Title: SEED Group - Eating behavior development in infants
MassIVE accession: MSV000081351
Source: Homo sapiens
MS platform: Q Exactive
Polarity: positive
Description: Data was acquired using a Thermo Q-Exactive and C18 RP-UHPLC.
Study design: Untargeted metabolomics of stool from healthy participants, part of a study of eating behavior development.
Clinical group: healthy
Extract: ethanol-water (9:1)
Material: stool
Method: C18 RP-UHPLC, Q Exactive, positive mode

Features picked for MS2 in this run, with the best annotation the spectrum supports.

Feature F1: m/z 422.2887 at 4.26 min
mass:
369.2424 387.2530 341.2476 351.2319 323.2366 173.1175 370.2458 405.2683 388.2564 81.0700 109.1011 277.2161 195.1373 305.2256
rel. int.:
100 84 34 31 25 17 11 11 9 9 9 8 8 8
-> C24H40NO5+; most likely C24H36O5 as [M+NH4]+. No structure assigned. Likely class: Steroids and steroid derivatives. (p = 0.99)

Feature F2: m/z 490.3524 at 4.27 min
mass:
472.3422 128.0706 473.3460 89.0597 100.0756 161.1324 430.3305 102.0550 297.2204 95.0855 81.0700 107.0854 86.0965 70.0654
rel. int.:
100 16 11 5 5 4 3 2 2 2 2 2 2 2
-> Composition C29H48NO5+; not identified further. (p = 0.99)

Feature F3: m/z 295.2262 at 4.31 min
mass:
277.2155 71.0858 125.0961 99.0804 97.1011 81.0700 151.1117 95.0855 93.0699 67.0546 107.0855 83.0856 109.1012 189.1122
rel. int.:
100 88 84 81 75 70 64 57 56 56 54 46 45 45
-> C18H30O3, seen as [M+H]+: FA 18:3;O. Only the carbons, unsaturation and extra oxygens of the chain are known.

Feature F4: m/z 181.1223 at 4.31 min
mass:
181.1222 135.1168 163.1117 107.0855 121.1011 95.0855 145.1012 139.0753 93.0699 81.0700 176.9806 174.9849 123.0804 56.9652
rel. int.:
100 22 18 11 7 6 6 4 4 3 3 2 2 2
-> Level 2: Dihydroactinidiolide | C11H16O2 | [M+H]+ | C12=CC(=O)OC1(C)CCCC2(C)C No standard was run, so an isomer is possible. Class: Organoheterocyclic compounds / Benzofurans.

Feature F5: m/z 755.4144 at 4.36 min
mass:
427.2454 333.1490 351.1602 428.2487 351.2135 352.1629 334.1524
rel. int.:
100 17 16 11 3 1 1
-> Not annotated.
